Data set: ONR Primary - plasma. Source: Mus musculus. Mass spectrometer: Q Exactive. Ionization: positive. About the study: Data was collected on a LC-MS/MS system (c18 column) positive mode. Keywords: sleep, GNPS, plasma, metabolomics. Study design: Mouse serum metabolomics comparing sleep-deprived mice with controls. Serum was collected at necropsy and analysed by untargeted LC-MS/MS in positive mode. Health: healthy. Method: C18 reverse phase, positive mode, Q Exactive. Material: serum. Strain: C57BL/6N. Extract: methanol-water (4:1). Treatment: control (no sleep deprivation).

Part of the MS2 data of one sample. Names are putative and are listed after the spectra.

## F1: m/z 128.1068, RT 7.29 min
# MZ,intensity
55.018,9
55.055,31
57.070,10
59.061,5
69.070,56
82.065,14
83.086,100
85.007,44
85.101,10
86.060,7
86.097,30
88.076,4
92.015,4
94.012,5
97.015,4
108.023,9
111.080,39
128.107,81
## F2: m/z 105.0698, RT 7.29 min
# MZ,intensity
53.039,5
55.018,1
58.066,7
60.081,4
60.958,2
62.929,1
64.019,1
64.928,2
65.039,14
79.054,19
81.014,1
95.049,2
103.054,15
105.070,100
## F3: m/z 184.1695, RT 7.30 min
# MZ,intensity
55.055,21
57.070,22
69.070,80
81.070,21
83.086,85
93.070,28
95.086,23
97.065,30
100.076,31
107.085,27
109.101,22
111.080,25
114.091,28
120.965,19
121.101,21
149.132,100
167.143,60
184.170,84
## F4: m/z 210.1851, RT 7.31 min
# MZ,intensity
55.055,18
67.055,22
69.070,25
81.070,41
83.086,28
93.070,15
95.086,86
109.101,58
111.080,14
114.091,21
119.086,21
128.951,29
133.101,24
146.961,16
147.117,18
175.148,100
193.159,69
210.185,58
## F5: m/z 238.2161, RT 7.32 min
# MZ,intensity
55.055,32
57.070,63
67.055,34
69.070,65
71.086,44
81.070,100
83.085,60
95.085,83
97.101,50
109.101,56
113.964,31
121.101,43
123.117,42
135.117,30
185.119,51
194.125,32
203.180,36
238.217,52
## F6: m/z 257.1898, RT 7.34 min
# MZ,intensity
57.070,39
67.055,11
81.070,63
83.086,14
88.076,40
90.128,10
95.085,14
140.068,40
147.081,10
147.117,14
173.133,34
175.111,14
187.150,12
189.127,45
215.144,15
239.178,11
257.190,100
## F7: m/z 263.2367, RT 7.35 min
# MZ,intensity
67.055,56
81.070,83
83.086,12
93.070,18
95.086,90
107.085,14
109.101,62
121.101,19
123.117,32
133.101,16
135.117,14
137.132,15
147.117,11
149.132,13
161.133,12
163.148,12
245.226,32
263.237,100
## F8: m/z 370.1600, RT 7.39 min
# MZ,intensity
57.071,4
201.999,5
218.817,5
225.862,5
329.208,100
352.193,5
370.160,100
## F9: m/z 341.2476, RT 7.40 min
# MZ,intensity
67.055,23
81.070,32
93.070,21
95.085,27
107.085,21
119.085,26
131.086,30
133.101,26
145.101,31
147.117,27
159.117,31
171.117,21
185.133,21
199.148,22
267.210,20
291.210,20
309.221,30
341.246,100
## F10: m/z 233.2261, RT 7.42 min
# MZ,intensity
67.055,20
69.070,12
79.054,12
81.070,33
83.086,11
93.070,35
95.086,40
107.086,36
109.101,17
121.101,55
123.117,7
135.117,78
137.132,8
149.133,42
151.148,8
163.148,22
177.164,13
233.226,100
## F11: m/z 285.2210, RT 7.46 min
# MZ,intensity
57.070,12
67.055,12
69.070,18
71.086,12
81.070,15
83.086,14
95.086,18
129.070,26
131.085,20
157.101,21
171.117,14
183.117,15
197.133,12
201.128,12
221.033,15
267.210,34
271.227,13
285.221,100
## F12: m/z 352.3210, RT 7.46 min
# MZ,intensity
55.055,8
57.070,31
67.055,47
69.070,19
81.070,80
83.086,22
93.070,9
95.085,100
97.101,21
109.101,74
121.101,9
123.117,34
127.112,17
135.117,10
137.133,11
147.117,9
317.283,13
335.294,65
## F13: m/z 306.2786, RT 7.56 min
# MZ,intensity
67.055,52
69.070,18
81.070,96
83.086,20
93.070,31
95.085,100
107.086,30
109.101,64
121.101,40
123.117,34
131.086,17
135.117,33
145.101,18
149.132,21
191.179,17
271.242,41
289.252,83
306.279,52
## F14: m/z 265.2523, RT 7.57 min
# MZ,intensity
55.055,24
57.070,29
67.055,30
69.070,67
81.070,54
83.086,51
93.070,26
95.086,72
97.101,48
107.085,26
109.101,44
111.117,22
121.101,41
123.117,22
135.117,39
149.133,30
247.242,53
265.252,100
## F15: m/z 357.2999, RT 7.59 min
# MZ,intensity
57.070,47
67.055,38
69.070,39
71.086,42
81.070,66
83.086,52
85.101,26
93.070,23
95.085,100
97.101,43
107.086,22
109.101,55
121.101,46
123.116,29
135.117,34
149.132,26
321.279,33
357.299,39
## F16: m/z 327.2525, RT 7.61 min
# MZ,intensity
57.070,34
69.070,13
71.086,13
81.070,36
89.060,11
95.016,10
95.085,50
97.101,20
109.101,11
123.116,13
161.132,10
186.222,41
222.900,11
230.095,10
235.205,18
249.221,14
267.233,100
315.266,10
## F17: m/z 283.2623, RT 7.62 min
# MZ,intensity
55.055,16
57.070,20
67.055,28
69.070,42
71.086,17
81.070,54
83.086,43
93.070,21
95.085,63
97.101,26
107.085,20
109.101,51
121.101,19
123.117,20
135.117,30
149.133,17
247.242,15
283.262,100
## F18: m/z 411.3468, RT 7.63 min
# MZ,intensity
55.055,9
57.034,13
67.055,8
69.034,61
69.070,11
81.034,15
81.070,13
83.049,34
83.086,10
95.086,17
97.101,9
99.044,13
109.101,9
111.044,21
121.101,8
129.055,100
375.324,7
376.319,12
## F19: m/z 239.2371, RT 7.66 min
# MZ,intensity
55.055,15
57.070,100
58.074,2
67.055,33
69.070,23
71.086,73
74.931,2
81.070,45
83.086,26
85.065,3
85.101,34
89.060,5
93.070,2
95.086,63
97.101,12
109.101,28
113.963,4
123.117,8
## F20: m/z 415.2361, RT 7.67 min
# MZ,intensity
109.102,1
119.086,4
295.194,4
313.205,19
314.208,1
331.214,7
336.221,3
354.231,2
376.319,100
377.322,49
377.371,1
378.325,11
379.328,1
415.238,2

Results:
F1 (128.1068): Composition C7H14NO+; not identified further. Estimated probability 1.00.
Peak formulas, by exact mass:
- 128.107 = C7H14NO+ precursor
- 111.080 = C7H11O+ (NH3 lost)
- 88.076 = C4H10NO+ (C3H4 lost)
- 86.097 = C5H12N+ (C2H2O lost)
- 86.060 = C4H8NO+ (C3H6 lost)
- 85.101 = C6H13+ (HNCO lost)
- 83.086 = C6H11+ (CH3NO lost)
- 82.065 = C5H8N+ (C2H6O lost)
- 69.070 = C5H9+ (C2H5NO lost)
- 57.070 = C4H9+ (C3H5NO lost)
- 55.055 = C4H7+ (C3H7NO lost)
- 55.018 = C3H3O+ (C4H11N lost)
F2 (105.0698): Composition C8H9+; not identified further. Estimated probability 1.00.
Peak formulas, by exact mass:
- 105.070 = C8H9+ precursor
- 79.054 = C6H7+ (C2H2 lost)
- 65.039 = C5H5+ (C3H4 lost)
- 53.039 = C4H5+ (C4H4 lost)
F3 (184.1695): Composition C11H22NO+; not identified further.
Peak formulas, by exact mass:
- 184.170 = C11H22NO+ precursor
- 167.143 = C11H19O+ (NH3 lost)
- 149.132 = C11H17+ (H2O + NH3 lost)
- 121.101 = C9H13+ (C2H9NO lost)
- 114.091 = C6H12NO+ (C5H10 lost)
- 111.080 = C7H11O+ (C4H11N lost)
- 109.101 = C8H13+ (C3H9NO lost)
- 107.085 = C8H11+ (C3H11NO lost)
- 100.076 = C5H10NO+ (C6H12 lost)
- 97.065 = C6H9O+ (C5H13N lost)
- 95.086 = C7H11+ (C4H11NO lost)
- 93.070 = C7H9+ (C4H13NO lost)
- 83.086 = C6H11+ (C5H11NO lost)
- 81.070 = C6H9+ (C5H13NO lost)
- 69.070 = C5H9+ (C6H13NO lost)
- 57.070 = C4H9+ (C7H13NO lost)
- 55.055 = C4H7+ (C7H15NO lost)
Ranked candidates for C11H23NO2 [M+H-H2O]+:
- 3-hydroxyundecanamide, CCCCCCCCC(O)CC(N)=O: 0.23
- something else: 0.77
F4 (210.1851): Composition C13H24NO+; not identified further.
Peak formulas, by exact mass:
- 210.185 = C13H24NO+ precursor
- 193.159 = C13H21O+ (NH3 lost)
- 175.148 = C13H19+ (H2O + NH3 lost)
- 147.117 = C11H15+ (C2H9NO lost)
- 133.101 = C10H13+ (C3H11NO lost)
- 114.091 = C6H12NO+ (C7H12 lost)
- 111.080 = C7H11O+ (C6H13N lost)
- 109.101 = C8H13+ (C5H11NO lost)
- 95.086 = C7H11+ (C6H13NO lost)
- 93.070 = C7H9+ (C6H15NO lost)
- 83.086 = C6H11+ (C7H13NO lost)
- 81.070 = C6H9+ (C7H15NO lost)
- 69.070 = C5H9+ (C8H15NO lost)
- 67.055 = C5H7+ (C8H17NO lost)
- 55.055 = C4H7+ (C9H17NO lost)
F5 (238.2161): Composition C15H28NO+; not identified further. Estimated probability 0.97.
Peak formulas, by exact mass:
- 238.217 = C15H28NO+ precursor
- 203.180 = C15H23+ (H2O + NH3 lost)
- 135.117 = C10H15+ (C5H13NO lost)
- 123.117 = C9H15+ (C6H13NO lost)
- 121.101 = C9H13+ (C6H15NO lost)
- 109.101 = C8H13+ (C7H15NO lost)
- 97.101 = C7H13+ (C8H15NO lost)
- 95.085 = C7H11+ (C8H17NO lost)
- 83.085 = C6H11+ (C9H17NO lost)
- 81.070 = C6H9+ (C9H19NO lost)
- 71.086 = C5H11+ (C10H17NO lost)
- 69.070 = C5H9+ (C10H19NO lost)
- 67.055 = C5H7+ (C10H21NO lost)
- 57.070 = C4H9+ (C11H19NO lost)
- 55.055 = C4H7+ (C11H21NO lost)
F6 (257.1898): Composition C18H25O+; not identified further.
Peak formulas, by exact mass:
- 257.190 = C18H25O+ precursor
- 189.127 = C13H17O+ (C5H8 lost)
- 173.133 = C13H17+ (C5H8O lost)
- 147.117 = C11H15+ (C7H10O lost)
- 147.081 = C10H11O+ (C8H14 lost)
- 95.085 = C7H11+ (C11H14O lost)
- 83.086 = C6H11+ (C12H14O lost)
- 81.070 = C6H9+ (C12H16O lost)
- 67.055 = C5H7+ (C13H18O lost)
- 57.070 = C4H9+
F7 (263.2367): Composition C18H31O+; not identified further. Class: Fatty Acyls. Estimated probability 1.00.
Peak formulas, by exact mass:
- 263.237 = C18H31O+ precursor
- 245.226 = C18H29+ (H2O lost)
- 163.148 = C12H19+ (C6H12O lost)
- 161.133 = C12H17+ (C6H14O lost)
- 149.132 = C11H17+ (C7H14O lost)
- 147.117 = C11H15+ (C7H16O lost)
- 137.132 = C10H17+ (C8H14O lost)
- 135.117 = C10H15+ (C8H16O lost)
- 133.101 = C10H13+ (C8H18O lost)
- 123.117 = C9H15+ (C9H16O lost)
- 121.101 = C9H13+ (C9H18O lost)
- 109.101 = C8H13+ (C10H18O lost)
- 107.085 = C8H11+ (C10H20O lost)
- 95.086 = C7H11+ (C11H20O lost)
- 93.070 = C7H9+ (C11H22O lost)
- 83.086 = C6H11+ (C12H20O lost)
- 81.070 = C6H9+ (C12H22O lost)
- 67.055 = C5H7+ (C13H24O lost)
F8 (370.1600): Unassigned.
F9 (341.2476): Composition C23H33O2+; not identified further. Estimated probability 0.98.
Peak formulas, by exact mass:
- 341.246 = C23H33O2+ precursor
- 309.221 = C22H29O+ (CH4O lost)
- 291.210 = C22H27+ (CH6O2 lost)
- 267.210 = C20H27+ (C3H6O2 lost)
- 199.148 = C15H19+ (C8H14O2 lost)
- 185.133 = C14H17+ (C9H16O2 lost)
- 171.117 = C13H15+ (C10H18O2 lost)
- 159.117 = C12H15+ (C11H18O2 lost)
- 147.117 = C11H15+ (C12H18O2 lost)
- 145.101 = C11H13+ (C12H20O2 lost)
- 133.101 = C10H13+
- 131.086 = C10H11+
- 119.085 = C9H11+
- 107.085 = C8H11+
- 95.085 = C7H11+
- 93.070 = C7H9+
- 81.070 = C6H9+
- 67.055 = C5H7+
F10 (233.2261): Composition C17H29+; not identified further. Estimated probability 1.00.
Peak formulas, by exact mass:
- 233.226 = C17H29+ precursor
- 177.164 = C13H21+ (C4H8 lost)
- 163.148 = C12H19+ (C5H10 lost)
- 151.148 = C11H19+ (C6H10 lost)
- 149.133 = C11H17+ (C6H12 lost)
- 137.132 = C10H17+ (C7H12 lost)
- 135.117 = C10H15+ (C7H14 lost)
- 123.117 = C9H15+ (C8H14 lost)
- 121.101 = C9H13+ (C8H16 lost)
- 109.101 = C8H13+ (C9H16 lost)
- 107.086 = C8H11+ (C9H18 lost)
- 95.086 = C7H11+ (C10H18 lost)
- 93.070 = C7H9+ (C10H20 lost)
- 83.086 = C6H11+ (C11H18 lost)
- 81.070 = C6H9+ (C11H20 lost)
- 79.054 = C6H7+ (C11H22 lost)
- 69.070 = C5H9+ (C12H20 lost)
- 67.055 = C5H7+ (C12H22 lost)
F11 (285.2210): Composition C20H29O+; not identified further.
Peak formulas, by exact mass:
- 285.221 = C20H29O+ precursor
- 267.210 = C20H27+ (H2O lost)
- 201.128 = C14H17O+ (C6H12 lost)
- 197.133 = C15H17+ (C5H12O lost)
- 183.117 = C14H15+ (C6H14O lost)
- 171.117 = C13H15+ (C7H14O lost)
- 157.101 = C12H13+ (C8H16O lost)
- 131.085 = C10H11+ (C10H18O lost)
- 129.070 = C10H9+ (C10H20O lost)
- 95.086 = C7H11+ (C13H18O lost)
- 83.086 = C6H11+
- 81.070 = C6H9+
- 71.086 = C5H11+
- 69.070 = C5H9+
- 67.055 = C5H7+
- 57.070 = C4H9+
F12 (352.3210): Likely formula C22H38O2 ([M+NH4]+, ion C22H42NO2+). Class: Fatty Acyls. Estimated probability 0.92.
Peak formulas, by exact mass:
- 335.294 = C22H39O2+ (NH3 lost)
- 317.283 = C22H37O+ (H2O + NH3 lost)
- 147.117 = C11H15+
- 137.133 = C10H17+
- 135.117 = C10H15+
- 127.112 = C8H15O+
- 123.117 = C9H15+
- 121.101 = C9H13+
- 109.101 = C8H13+
- 97.101 = C7H13+
- 95.085 = C7H11+
- 93.070 = C7H9+
- 83.086 = C6H11+
- 81.070 = C6H9+
- 69.070 = C5H9+
- 67.055 = C5H7+
- 57.070 = C4H9+
- 55.055 = C4H7+
F13 (306.2786): Composition C20H36NO+; not identified further. Estimated probability 0.99.
Peak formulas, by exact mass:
- 306.279 = C20H36NO+ precursor
- 289.252 = C20H33O+ (NH3 lost)
- 271.242 = C20H31+ (H2O + NH3 lost)
- 191.179 = C14H23+ (C6H13NO lost)
- 149.132 = C11H17+ (C9H19NO lost)
- 145.101 = C11H13+ (C9H23NO lost)
- 135.117 = C10H15+ (C10H21NO lost)
- 131.086 = C10H11+ (C10H25NO lost)
- 123.117 = C9H15+ (C11H21NO lost)
- 121.101 = C9H13+ (C11H23NO lost)
- 109.101 = C8H13+ (C12H23NO lost)
- 107.086 = C8H11+ (C12H25NO lost)
- 95.085 = C7H11+
- 93.070 = C7H9+
- 83.086 = C6H11+
- 81.070 = C6H9+
- 69.070 = C5H9+
- 67.055 = C5H7+
F14 (265.2523): Composition C18H33O+; not identified further. Class: Fatty Acyls. Estimated probability 1.00.
Peak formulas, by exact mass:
- 265.252 = C18H33O+ precursor
- 247.242 = C18H31+ (H2O lost)
- 149.133 = C11H17+ (C7H16O lost)
- 135.117 = C10H15+ (C8H18O lost)
- 123.117 = C9H15+ (C9H18O lost)
- 121.101 = C9H13+ (C9H20O lost)
- 111.117 = C8H15+ (C10H18O lost)
- 109.101 = C8H13+ (C10H20O lost)
- 107.085 = C8H11+ (C10H22O lost)
- 97.101 = C7H13+ (C11H20O lost)
- 95.086 = C7H11+ (C11H22O lost)
- 93.070 = C7H9+ (C11H24O lost)
- 83.086 = C6H11+ (C12H22O lost)
- 81.070 = C6H9+ (C12H24O lost)
- 69.070 = C5H9+ (C13H24O lost)
- 67.055 = C5H7+ (C13H26O lost)
- 57.070 = C4H9+
- 55.055 = C4H7+
F15 (357.2999): [M+H]+ of MG 18:1, C21H40O4. Estimated probability 0.95.
Peak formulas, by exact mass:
- 357.299 = C21H41O4+ precursor
- 321.279 = C21H37O2+ (2 H2O lost)
- 149.132 = C11H17+
- 135.117 = C10H15+
- 123.116 = C9H15+
- 121.101 = C9H13+
- 109.101 = C8H13+
- 107.086 = C8H11+
- 97.101 = C7H13+
- 95.085 = C7H11+
- 93.070 = C7H9+
- 85.101 = C6H13+
- 83.086 = C6H11+
- 81.070 = C6H9+
- 71.086 = C5H11+
- 69.070 = C5H9+
- 67.055 = C5H7+
- 57.070 = C4H9+
F16 (327.2525): Likely formula C19H34O4 ([M+H]+, ion C19H35O4+). Estimated probability 0.91.
Peak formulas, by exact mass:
- 267.233 = C17H31O2+ (C2H4O2 lost)
- 249.221 = C17H29O+ (C2H6O3 lost)
- 235.205 = C16H27O+ (C3H8O3 lost)
- 161.132 = C12H17+ (C7H18O4 lost)
- 123.116 = C9H15+
- 109.101 = C8H13+
- 97.101 = C7H13+
- 95.085 = C7H11+
- 81.070 = C6H9+
- 71.086 = C5H11+
- 69.070 = C5H9+
- 57.070 = C4H9+
F17 (283.2623): Likely formula C18H34O2 ([M+H]+, ion C18H35O2+).
Peak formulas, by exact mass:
- 283.262 = C18H35O2+ precursor
- 247.242 = C18H31+ (2 H2O lost)
- 149.133 = C11H17+ (C7H18O2 lost)
- 135.117 = C10H15+ (C8H20O2 lost)
- 123.117 = C9H15+ (C9H20O2 lost)
- 121.101 = C9H13+ (C9H22O2 lost)
- 109.101 = C8H13+ (C10H22O2 lost)
- 107.085 = C8H11+ (C10H24O2 lost)
- 97.101 = C7H13+ (C11H22O2 lost)
- 95.085 = C7H11+ (C11H24O2 lost)
- 93.070 = C7H9+ (C11H26O2 lost)
- 83.086 = C6H11+
- 81.070 = C6H9+
- 71.086 = C5H11+
- 69.070 = C5H9+
- 67.055 = C5H7+
- 57.070 = C4H9+
- 55.055 = C4H7+
F18 (411.3468): Composition C25H47O4+; not identified further. Estimated probability 0.98.
Peak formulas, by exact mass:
- 375.324 = C25H43O2+ (2 H2O lost)
- 129.055 = C6H9O3+
- 121.101 = C9H13+
- 111.044 = C6H7O2+
- 109.101 = C8H13+
- 99.044 = C5H7O2+
- 97.101 = C7H13+
- 95.086 = C7H11+
- 83.086 = C6H11+
- 83.049 = C5H7O+
- 81.070 = C6H9+
- 81.034 = C5H5O+
- 69.070 = C5H9+
- 69.034 = C4H5O+
- 67.055 = C5H7+
- 57.034 = C3H5O+
- 55.055 = C4H7+
F19 (239.2371): Composition C16H31O+; not identified further. Class: Fatty Acyls.
Peak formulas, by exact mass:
- 123.117 = C9H15+ (C7H16O lost)
- 109.101 = C8H13+ (C8H18O lost)
- 97.101 = C7H13+ (C9H18O lost)
- 95.086 = C7H11+ (C9H20O lost)
- 85.101 = C6H13+ (C10H18O lost)
- 83.086 = C6H11+ (C10H20O lost)
- 81.070 = C6H9+ (C10H22O lost)
- 71.086 = C5H11+ (C11H20O lost)
- 69.070 = C5H9+ (C11H22O lost)
- 67.055 = C5H7+ (C11H24O lost)
- 57.070 = C4H9+ (C12H22O lost)
- 55.055 = C4H7+ (C12H24O lost)
F20 (415.2361): Not annotated.
